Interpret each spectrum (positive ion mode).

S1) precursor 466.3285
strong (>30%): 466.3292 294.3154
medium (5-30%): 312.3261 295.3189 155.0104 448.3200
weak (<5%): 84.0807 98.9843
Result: Likely formula C23H48NO6P ([M+H]+, ion C23H49NO6P+). Likely class: Glycerophospholipids. Observed at 12.4 min.
Possible structures for C23H48NO6P [M+H]+ (probability): CCCCCCCCC=CCCCCCCCCNCCOP(=O)(O)OCC(O)CO (in silico) (9%); not listed (91%)

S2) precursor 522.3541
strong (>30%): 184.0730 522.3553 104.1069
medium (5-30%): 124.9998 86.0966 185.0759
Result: LPC 18:1, C26H52NO7P, [M+H]+; lysophosphatidylcholine by its class-specific fragments. The chain is known only by its carbons and double bonds. Observed at 10.5 min.

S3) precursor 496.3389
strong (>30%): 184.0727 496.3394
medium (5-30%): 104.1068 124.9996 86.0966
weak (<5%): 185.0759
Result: Fragment formulas: 184.0727 C5H15NO4P+, 124.9996 C2H6O4P+, 104.1068 C5H14NO+. LPC 16:0, C24H50NO7P, [M+H]+; lysophosphatidylcholine by its class-specific fragments. Branching and the place of the chain on the backbone are not determined. Observed at 9.6 min.

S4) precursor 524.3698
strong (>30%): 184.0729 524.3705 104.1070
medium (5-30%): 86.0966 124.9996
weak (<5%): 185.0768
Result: Lipid: LPC 18:0 (C26H54NO7P, [M+H]+). Observed at 11.9 min.

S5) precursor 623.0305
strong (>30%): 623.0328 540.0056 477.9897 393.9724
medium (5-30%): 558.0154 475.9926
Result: Unknown. Observed at 12.9 min.

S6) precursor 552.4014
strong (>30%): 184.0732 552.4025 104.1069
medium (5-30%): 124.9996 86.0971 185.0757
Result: lysophosphatidylcholine; LPC 20:0; C28H58NO7P; [M+H]+. Branching and the place of the chain on the backbone are not determined. Observed at 13.5 min.

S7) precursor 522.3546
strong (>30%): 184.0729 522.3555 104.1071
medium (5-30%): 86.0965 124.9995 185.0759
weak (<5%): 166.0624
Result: Main product ions: 184.0729 C5H15NO4P+, 104.1071 C5H14NO+, 86.0965 C5H12N+. LPC 18:1, C26H52NO7P, [M+H]+; lysophosphatidylcholine by its class-specific fragments. Observed at 10.5 min.

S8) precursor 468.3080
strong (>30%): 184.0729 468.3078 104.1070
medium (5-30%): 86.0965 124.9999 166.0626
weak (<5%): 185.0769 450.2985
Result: Lipid: LPC 14:0 (C22H46NO7P, [M+H]+). Observed at 8.6 min.

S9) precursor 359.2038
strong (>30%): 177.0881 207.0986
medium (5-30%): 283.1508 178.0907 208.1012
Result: Ion formula C14H27N6O5+; adduct and structure open. Likely class: Organonitrogen compounds. Observed at 6.6 min.
Possible structures for C14H28N6O6 [M+H-H2O]+ (probability): COCN(CO)c1nc(N(COC)COC)nc(N(COC)COC)n1 (30%); not listed (70%)

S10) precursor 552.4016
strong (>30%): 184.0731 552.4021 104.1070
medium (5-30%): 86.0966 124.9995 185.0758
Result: Fragments are those of a lysophosphatidylcholine. Mass fits LPC 20:0, C28H58NO7P, as [M+H]+. Observed at 12.4 min.

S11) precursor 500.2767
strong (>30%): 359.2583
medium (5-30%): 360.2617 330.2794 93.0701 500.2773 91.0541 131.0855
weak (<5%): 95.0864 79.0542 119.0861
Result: [M+H]+ of LPE 20:5, C25H42NO7P (rule-based lipid annotation). Observed at 8.7 min.

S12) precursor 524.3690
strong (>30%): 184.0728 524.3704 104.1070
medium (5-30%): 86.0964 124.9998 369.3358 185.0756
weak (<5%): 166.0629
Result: lysophosphatidylcholine; LPC 18:0; C26H54NO7P; [M+H]+. The spectrum gives chain length, not branching or attachment site. Observed at 11.9 min.

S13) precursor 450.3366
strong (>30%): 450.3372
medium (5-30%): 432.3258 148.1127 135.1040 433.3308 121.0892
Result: Best ion formula, uncertain: C30H44NO2+. Observed at 7.1 min.

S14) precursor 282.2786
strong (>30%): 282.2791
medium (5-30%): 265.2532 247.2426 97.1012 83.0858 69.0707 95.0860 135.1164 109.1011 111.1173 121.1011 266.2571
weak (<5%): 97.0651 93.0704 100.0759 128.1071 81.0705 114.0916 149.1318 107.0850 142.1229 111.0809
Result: C18H35NO, seen as [M+H]+: FA 18:1 amide. Compound class: fatty acid amide. Observed at 14.0 min.

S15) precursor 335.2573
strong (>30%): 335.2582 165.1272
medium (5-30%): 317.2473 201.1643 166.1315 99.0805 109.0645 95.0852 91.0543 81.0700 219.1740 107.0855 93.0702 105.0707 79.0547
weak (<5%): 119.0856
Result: Fragment formulas: 317.2473 C21H33O2+, 201.1643 C15H21+, 165.1272 C11H17O+, 99.0805 C6H11O+. Ion formula C21H35O3+; adduct and structure open. Observed at 14.6 min.

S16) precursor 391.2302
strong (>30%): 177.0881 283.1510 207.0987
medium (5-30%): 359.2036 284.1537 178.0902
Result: Assigned ions: 207.0987 C8H11N6O+, 177.0881 C7H9N6+. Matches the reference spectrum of Hexa(methoxymethyl)melamine. Formula C15H30N6O6, ion [M+H]+, structure O(C)CN(COC)c1nc(N(COC)COC)nc(N(COC)COC)n1. Belongs to Organonitrogen compounds. Observed at 6.6 min.

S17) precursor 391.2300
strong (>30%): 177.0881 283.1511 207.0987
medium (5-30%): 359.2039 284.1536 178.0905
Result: Fragments: 359.2039 C14H27N6O5+, 207.0987 C8H11N6O+, 177.0881 C7H9N6+. [M+H]+ of Hexa(methoxymethyl)melamine (C15H30N6O6); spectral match. COCN(COC)c1nc(N(COC)COC)nc(N(COC)COC)n1. Class: Organic nitrogen compounds / Organonitrogen compounds. Observed at 6.6 min.

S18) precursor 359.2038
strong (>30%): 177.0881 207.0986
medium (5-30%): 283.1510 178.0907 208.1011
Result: Assigned ions: 283.1510 C11H19N6O3+, 177.0881 C7H9N6+. Ion formula C14H27N6O5+; adduct and structure open. Likely class: Organonitrogen compounds. Observed at 6.6 min.
Possible structures for C14H28N6O6 [M+H-H2O]+ (probability): COCN(CO)c1nc(N(COC)COC)nc(N(COC)COC)n1 (30%); not listed (70%)

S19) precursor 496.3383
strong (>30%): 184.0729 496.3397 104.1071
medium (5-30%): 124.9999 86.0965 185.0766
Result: Fragments are those of a lysophosphatidylcholine. Mass fits LPC 16:0, C24H50NO7P, as [M+H]+. The spectrum gives chain length, not branching or attachment site. Observed at 9.6 min.

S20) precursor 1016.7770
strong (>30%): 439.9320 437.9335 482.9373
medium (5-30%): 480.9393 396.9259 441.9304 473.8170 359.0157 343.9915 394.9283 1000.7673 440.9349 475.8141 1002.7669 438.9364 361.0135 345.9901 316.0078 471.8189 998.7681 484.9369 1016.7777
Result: No annotation. Observed at 9.7 min.

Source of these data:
Species: Ianthella (sponge)
Extract: dichloromethane-methanol (1:1)
Setting: Guam
Material: frozen sponge tissue
Method: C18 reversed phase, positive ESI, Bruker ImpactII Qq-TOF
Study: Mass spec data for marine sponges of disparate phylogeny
Tags: Marine sponge, Natural products
Accession: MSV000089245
